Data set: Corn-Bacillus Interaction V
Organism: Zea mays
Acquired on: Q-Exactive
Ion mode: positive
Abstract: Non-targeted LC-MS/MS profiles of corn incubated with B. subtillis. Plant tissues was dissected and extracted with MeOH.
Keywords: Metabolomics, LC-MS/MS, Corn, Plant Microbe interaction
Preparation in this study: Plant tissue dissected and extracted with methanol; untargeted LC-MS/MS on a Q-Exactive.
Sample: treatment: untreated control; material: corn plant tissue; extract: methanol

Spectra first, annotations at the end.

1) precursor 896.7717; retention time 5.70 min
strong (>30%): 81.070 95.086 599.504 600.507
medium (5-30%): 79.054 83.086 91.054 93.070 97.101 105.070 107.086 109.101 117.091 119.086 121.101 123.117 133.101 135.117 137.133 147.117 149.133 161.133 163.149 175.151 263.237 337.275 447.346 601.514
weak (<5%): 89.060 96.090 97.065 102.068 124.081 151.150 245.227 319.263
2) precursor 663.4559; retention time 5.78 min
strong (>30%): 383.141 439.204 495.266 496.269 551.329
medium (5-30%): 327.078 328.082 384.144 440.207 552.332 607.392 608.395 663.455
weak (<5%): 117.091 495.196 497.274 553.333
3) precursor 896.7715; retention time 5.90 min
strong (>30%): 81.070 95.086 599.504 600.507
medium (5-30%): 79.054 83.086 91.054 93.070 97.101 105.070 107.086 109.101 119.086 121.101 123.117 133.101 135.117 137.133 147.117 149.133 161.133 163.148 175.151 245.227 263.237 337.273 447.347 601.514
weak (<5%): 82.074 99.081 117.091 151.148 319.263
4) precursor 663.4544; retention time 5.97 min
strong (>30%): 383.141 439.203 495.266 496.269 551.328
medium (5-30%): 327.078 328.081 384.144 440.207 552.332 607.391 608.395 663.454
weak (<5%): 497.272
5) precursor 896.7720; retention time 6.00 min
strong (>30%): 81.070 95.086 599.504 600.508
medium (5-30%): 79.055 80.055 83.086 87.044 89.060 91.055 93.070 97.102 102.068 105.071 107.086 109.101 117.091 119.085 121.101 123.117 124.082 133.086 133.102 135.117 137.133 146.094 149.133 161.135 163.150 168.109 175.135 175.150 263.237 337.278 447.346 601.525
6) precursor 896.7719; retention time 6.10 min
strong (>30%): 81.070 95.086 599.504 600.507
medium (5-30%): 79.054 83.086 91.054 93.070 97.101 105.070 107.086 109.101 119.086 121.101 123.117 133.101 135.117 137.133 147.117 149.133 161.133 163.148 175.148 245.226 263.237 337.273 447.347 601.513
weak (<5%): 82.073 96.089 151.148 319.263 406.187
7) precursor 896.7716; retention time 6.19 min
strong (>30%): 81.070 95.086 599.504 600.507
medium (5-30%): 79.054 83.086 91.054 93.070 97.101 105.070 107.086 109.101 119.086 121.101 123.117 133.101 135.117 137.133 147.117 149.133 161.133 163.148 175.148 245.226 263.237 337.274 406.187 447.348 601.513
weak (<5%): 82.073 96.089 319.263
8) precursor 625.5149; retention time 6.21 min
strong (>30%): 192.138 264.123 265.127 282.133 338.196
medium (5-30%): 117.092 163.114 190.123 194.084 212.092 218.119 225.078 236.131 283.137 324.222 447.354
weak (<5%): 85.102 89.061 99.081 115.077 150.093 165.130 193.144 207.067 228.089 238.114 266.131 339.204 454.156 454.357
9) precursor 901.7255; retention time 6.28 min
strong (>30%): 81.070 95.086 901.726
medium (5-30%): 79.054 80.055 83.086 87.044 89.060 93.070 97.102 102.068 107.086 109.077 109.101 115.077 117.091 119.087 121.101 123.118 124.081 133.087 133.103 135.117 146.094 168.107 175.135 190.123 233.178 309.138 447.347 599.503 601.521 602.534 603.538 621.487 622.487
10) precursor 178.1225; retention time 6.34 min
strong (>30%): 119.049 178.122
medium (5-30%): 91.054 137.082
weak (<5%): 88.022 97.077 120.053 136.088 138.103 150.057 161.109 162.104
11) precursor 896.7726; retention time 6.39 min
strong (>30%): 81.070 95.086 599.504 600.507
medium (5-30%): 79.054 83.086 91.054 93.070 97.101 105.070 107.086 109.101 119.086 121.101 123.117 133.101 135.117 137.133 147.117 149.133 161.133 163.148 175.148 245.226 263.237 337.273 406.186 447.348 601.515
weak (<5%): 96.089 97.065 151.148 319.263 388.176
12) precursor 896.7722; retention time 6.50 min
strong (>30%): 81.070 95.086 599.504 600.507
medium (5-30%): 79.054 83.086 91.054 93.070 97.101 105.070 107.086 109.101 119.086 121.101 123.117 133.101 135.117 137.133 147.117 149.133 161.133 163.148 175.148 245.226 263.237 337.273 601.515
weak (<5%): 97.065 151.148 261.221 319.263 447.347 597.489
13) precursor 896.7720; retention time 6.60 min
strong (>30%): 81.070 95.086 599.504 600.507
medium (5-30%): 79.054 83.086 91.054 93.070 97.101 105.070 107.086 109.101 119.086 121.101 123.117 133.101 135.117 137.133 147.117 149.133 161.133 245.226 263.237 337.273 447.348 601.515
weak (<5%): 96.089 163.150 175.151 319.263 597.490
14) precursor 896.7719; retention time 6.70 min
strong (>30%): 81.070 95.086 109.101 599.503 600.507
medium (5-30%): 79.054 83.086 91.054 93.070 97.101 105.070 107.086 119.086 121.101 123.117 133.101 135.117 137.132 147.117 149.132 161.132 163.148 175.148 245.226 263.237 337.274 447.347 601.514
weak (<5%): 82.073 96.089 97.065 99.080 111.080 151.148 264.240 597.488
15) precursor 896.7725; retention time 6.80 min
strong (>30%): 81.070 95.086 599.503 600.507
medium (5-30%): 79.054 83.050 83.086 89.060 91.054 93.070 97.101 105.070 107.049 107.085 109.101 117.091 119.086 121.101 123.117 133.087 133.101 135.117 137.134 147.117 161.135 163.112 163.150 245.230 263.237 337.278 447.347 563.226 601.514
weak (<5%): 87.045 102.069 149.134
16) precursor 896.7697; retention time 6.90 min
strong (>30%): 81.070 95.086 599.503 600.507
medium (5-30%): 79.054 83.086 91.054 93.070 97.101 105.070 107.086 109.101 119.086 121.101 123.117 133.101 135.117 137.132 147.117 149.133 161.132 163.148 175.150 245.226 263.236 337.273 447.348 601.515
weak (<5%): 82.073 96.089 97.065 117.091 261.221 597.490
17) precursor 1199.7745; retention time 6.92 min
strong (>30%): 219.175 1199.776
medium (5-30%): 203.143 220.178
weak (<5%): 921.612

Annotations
1 (896.7717): triacylglycerol; TG 54:6; C57H98O6; [M+NH4]+.
Peak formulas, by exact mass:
  599.504 = C39H67O4+
  447.346 = C28H47O4+
  337.275 = C21H37O3+
  263.237 = C18H31O+
  245.227 = C18H29+
  163.149 = C12H19+
  161.133 = C12H17+
  149.133 = C11H17+
  147.117 = C11H15+
  137.133 = C10H17+
  135.117 = C10H15+
  133.101 = C10H13+
  123.117 = C9H15+
  121.101 = C9H13+
  119.086 = C9H11+
  117.091 = C6H13O2+
  109.101 = C8H13+
  107.086 = C8H11+
  105.070 = C8H9+
  97.101 = C7H13+
  95.086 = C7H11+
  93.070 = C7H9+
  91.054 = C7H7+
  83.086 = C6H11+
  81.070 = C6H9+
  79.054 = C6H7+
2 (663.4559): [M+H]+ of Tris(2,4-di-tert-butylphenyl)phosphate (C42H63O4P); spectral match. CC(C)(C)c1ccc(OP(=O)(Oc2ccc(C(C)(C)C)cc2C(C)(C)C)Oc2ccc(C(C)(C)C)cc2C(C)(C)C)c(C(C)(C)C)c1 Regioisomers cannot be ruled out by MS2. Compound class: Organic acids and derivatives > Organic phosphoric acids and derivatives.
Peak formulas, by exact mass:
  663.455 = C42H64O4P+ (precursor)
  607.392 = C38H56O4P+ (C4H8 lost)
  551.329 = C34H48O4P+
  495.266 = C30H40O4P+
  439.204 = C26H32O4P+
  383.141 = C22H24O4P+
  327.078 = C18H16O4P+
3 (896.7715): Lipid: TG 54:6 (C57H98O6, [M+NH4]+).
Peak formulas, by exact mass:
  599.504 = C39H67O4+
  447.347 = C28H47O4+
  337.273 = C21H37O3+
  263.237 = C18H31O+
  245.227 = C18H29+
  163.148 = C12H19+
  161.133 = C12H17+
  149.133 = C11H17+
  147.117 = C11H15+
  137.133 = C10H17+
  135.117 = C10H15+
  133.101 = C10H13+
  123.117 = C9H15+
  121.101 = C9H13+
  119.086 = C9H11+
  109.101 = C8H13+
  107.086 = C8H11+
  105.070 = C8H9+
  97.101 = C7H13+
  95.086 = C7H11+
  93.070 = C7H9+
  91.054 = C7H7+
  83.086 = C6H11+
  81.070 = C6H9+
  79.054 = C6H7+
4 (663.4544): Level 2: Tris(2,4-di-tert-butylphenyl)phosphate | C42H63O4P | [M+H]+ | CC(C)(C)c1ccc(OP(=O)(Oc2ccc(C(C)(C)C)cc2C(C)(C)C)Oc2ccc(C(C)(C)C)cc2C(C)(C)C)c(C(C)(C)C)c1. Belongs to Organic acids and derivatives > Organic phosphoric acids and derivatives.
Peak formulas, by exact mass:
  663.454 = C42H64O4P+ (precursor)
  607.391 = C38H56O4P+ (C4H8 lost)
  551.328 = C34H48O4P+
  495.266 = C30H40O4P+
  439.203 = C26H32O4P+
  383.141 = C22H24O4P+
  327.078 = C18H16O4P+
5 (896.7720): Lipid: TG 54:6 (C57H98O6, [M+NH4]+).
Peak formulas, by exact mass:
  599.504 = C39H67O4+
  447.346 = C28H47O4+
  263.237 = C18H31O+
  149.133 = C11H17+
  137.133 = C10H17+
  135.117 = C10H15+
  133.102 = C10H13+
  123.117 = C9H15+
  121.101 = C9H13+
  119.085 = C9H11+
  117.091 = C6H13O2+
  109.101 = C8H13+
  107.086 = C8H11+
  97.102 = C7H13+
  95.086 = C7H11+
  93.070 = C7H9+
  91.055 = C7H7+
  87.044 = C4H7O2+
  83.086 = C6H11+
  81.070 = C6H9+
  79.055 = C6H7+
6 (896.7719): Level 3: TG 54:6 | C57H98O6 | [M+NH4]+.
Peak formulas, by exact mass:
  599.504 = C39H67O4+
  447.347 = C28H47O4+
  337.273 = C21H37O3+
  263.237 = C18H31O+
  245.226 = C18H29+
  175.148 = C13H19+
  163.148 = C12H19+
  161.133 = C12H17+
  149.133 = C11H17+
  147.117 = C11H15+
  137.133 = C10H17+
  135.117 = C10H15+
  133.101 = C10H13+
  123.117 = C9H15+
  121.101 = C9H13+
  119.086 = C9H11+
  109.101 = C8H13+
  107.086 = C8H11+
  105.070 = C8H9+
  97.101 = C7H13+
  95.086 = C7H11+
  93.070 = C7H9+
  91.054 = C7H7+
  83.086 = C6H11+
  81.070 = C6H9+
  79.054 = C6H7+
7 (896.7716): Level 3: TG 54:6 | C57H98O6 | [M+NH4]+. Only the total of carbons and double bonds is known.
Peak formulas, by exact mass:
  599.504 = C39H67O4+
  447.348 = C28H47O4+
  337.274 = C21H37O3+
  263.237 = C18H31O+
  245.226 = C18H29+
  175.148 = C13H19+
  163.148 = C12H19+
  161.133 = C12H17+
  149.133 = C11H17+
  147.117 = C11H15+
  137.133 = C10H17+
  135.117 = C10H15+
  133.101 = C10H13+
  123.117 = C9H15+
  121.101 = C9H13+
  119.086 = C9H11+
  109.101 = C8H13+
  107.086 = C8H11+
  105.070 = C8H9+
  97.101 = C7H13+
  95.086 = C7H11+
  93.070 = C7H9+
  91.054 = C7H7+
  83.086 = C6H11+
  81.070 = C6H9+
  79.054 = C6H7+
8 (625.5149): No annotation.
9 (901.7255): Best ion formula, uncertain: C57H98NaO6+.
Peak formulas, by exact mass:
  901.726 = C57H98NaO6+ (precursor)
  603.538 = C39H71O4+
  601.521 = C39H69O4+
  135.117 = C10H15+
  121.101 = C9H13+
  119.087 = C9H11+
  117.091 = C6H13O2+
  109.101 = C8H13+
  107.086 = C8H11+
  97.102 = C7H13+
  95.086 = C7H11+
  93.070 = C7H9+
  87.044 = C4H7O2+
  83.086 = C6H11+
  81.070 = C6H9+
  79.054 = C6H7+
10 (178.1225): Composition C11H16NO+; not identified further. Confidence 0.96.
Peak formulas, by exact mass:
  178.122 = C11H16NO+ (precursor)
  119.049 = C8H7O+ (C3H9N lost)
  91.054 = C7H7+ (C4H9NO lost)
11 (896.7726): Lipid: TG 54:6 (C57H98O6, [M+NH4]+). Sum composition; the individual chains are not resolved.
Peak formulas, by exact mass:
  599.504 = C39H67O4+
  447.348 = C28H47O4+
  337.273 = C21H37O3+
  263.237 = C18H31O+
  245.226 = C18H29+
  175.148 = C13H19+
  163.148 = C12H19+
  161.133 = C12H17+
  149.133 = C11H17+
  147.117 = C11H15+
  137.133 = C10H17+
  135.117 = C10H15+
  133.101 = C10H13+
  123.117 = C9H15+
  121.101 = C9H13+
  119.086 = C9H11+
  109.101 = C8H13+
  107.086 = C8H11+
  105.070 = C8H9+
  97.101 = C7H13+
  95.086 = C7H11+
  93.070 = C7H9+
  91.054 = C7H7+
  83.086 = C6H11+
  81.070 = C6H9+
  79.054 = C6H7+
12 (896.7722): Level 3: TG 54:6 | C57H98O6 | [M+NH4]+. Sum composition; the individual chains are not resolved.
Peak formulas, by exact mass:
  599.504 = C39H67O4+
  447.347 = C28H47O4+
  337.273 = C21H37O3+
  263.237 = C18H31O+
  245.226 = C18H29+
  175.148 = C13H19+
  163.148 = C12H19+
  161.133 = C12H17+
  149.133 = C11H17+
  147.117 = C11H15+
  137.133 = C10H17+
  135.117 = C10H15+
  133.101 = C10H13+
  123.117 = C9H15+
  121.101 = C9H13+
  119.086 = C9H11+
  109.101 = C8H13+
  107.086 = C8H11+
  105.070 = C8H9+
  97.101 = C7H13+
  95.086 = C7H11+
  93.070 = C7H9+
  91.054 = C7H7+
  83.086 = C6H11+
  81.070 = C6H9+
  79.054 = C6H7+
13 (896.7720): Level 3: TG 54:6 | C57H98O6 | [M+NH4]+. Sum composition; the individual chains are not resolved.
Peak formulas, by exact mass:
  599.504 = C39H67O4+
  447.348 = C28H47O4+
  337.273 = C21H37O3+
  263.237 = C18H31O+
  245.226 = C18H29+
  161.133 = C12H17+
  149.133 = C11H17+
  147.117 = C11H15+
  137.133 = C10H17+
  135.117 = C10H15+
  133.101 = C10H13+
  123.117 = C9H15+
  121.101 = C9H13+
  119.086 = C9H11+
  109.101 = C8H13+
  107.086 = C8H11+
  105.070 = C8H9+
  97.101 = C7H13+
  95.086 = C7H11+
  93.070 = C7H9+
  91.054 = C7H7+
  83.086 = C6H11+
  81.070 = C6H9+
  79.054 = C6H7+
14 (896.7719): triacylglycerol; TG 54:6; C57H98O6; [M+NH4]+.
Peak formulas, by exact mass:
  599.503 = C39H67O4+
  447.347 = C28H47O4+
  337.274 = C21H37O3+
  263.237 = C18H31O+
  245.226 = C18H29+
  175.148 = C13H19+
  163.148 = C12H19+
  161.132 = C12H17+
  149.132 = C11H17+
  147.117 = C11H15+
  137.132 = C10H17+
  135.117 = C10H15+
  133.101 = C10H13+
  123.117 = C9H15+
  121.101 = C9H13+
  119.086 = C9H11+
  109.101 = C8H13+
  107.086 = C8H11+
  105.070 = C8H9+
  99.080 = C6H11O+
  97.101 = C7H13+
  95.086 = C7H11+
  93.070 = C7H9+
  91.054 = C7H7+
  83.086 = C6H11+
  81.070 = C6H9+
  79.054 = C6H7+
15 (896.7725): triacylglycerol; TG 54:6; C57H98O6; [M+NH4]+.
Peak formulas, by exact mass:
  599.503 = C39H67O4+
  447.347 = C28H47O4+
  263.237 = C18H31O+
  163.112 = C11H15O+
  147.117 = C11H15+
  135.117 = C10H15+
  133.101 = C10H13+
  123.117 = C9H15+
  121.101 = C9H13+
  119.086 = C9H11+
  117.091 = C6H13O2+
  109.101 = C8H13+
  107.085 = C8H11+
  107.049 = C7H7O+
  105.070 = C8H9+
  97.101 = C7H13+
  95.086 = C7H11+
  93.070 = C7H9+
  91.054 = C7H7+
  87.045 = C4H7O2+
  83.086 = C6H11+
  83.050 = C5H7O+
  81.070 = C6H9+
  79.054 = C6H7+
16 (896.7697): Lipid: TG 54:6 (C57H98O6, [M+NH4]+).
Peak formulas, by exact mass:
  599.503 = C39H67O4+
  597.490 = C39H65O4+
  447.348 = C28H47O4+
  337.273 = C21H37O3+
  263.236 = C18H31O+
  245.226 = C18H29+
  163.148 = C12H19+
  161.132 = C12H17+
  149.133 = C11H17+
  147.117 = C11H15+
  137.132 = C10H17+
  135.117 = C10H15+
  133.101 = C10H13+
  123.117 = C9H15+
  121.101 = C9H13+
  119.086 = C9H11+
  109.101 = C8H13+
  107.086 = C8H11+
  105.070 = C8H9+
  97.101 = C7H13+
  95.086 = C7H11+
  93.070 = C7H9+
  91.054 = C7H7+
  83.086 = C6H11+
  81.070 = C6H9+
  79.054 = C6H7+
17 (1199.7745): [M+Na]+ of C73H108O12: Antioxidant 1010, CC(C)(C)c1cc(CCC(=O)OCC(COC(=O)CCc2cc(C(C)(C)C)c(O)c(C(C)(C)C)c2)(COC(=O)CCc2cc(C(C)(C)C)c(O)c(C(C)(C)C)c2)COC(=O)CCc2cc(C(C)(C)C)c(O)c(C(C)(C)C)c2)cc(C(C)(C)C)c1O. Confidence 0.96.
Peak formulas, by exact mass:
  1199.776 = C73H108NaO12+ (precursor)
  219.175 = C15H23O+ (*Cc1cc(C(C)(C)C)c(O)c(C(C)(C)C)c1)
  203.143 = C14H19O+
Chance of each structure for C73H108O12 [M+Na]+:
  Antioxidant 1010, CC(C)(C)c1cc(CCC(=O)OCC(COC(=O)CCc2cc(C(C)(C)C)c(O)c(C(C)(C)C)c2)(COC(=O)CCc2cc(C(C)(C)C)c(O)c(C(C)(C)C)c2)COC(=O)CCc2cc(C(C)(C)C)c(O)c(C(C)(C)C)c2)cc(C(C)(C)C)c1O: 96%
  other: 4%
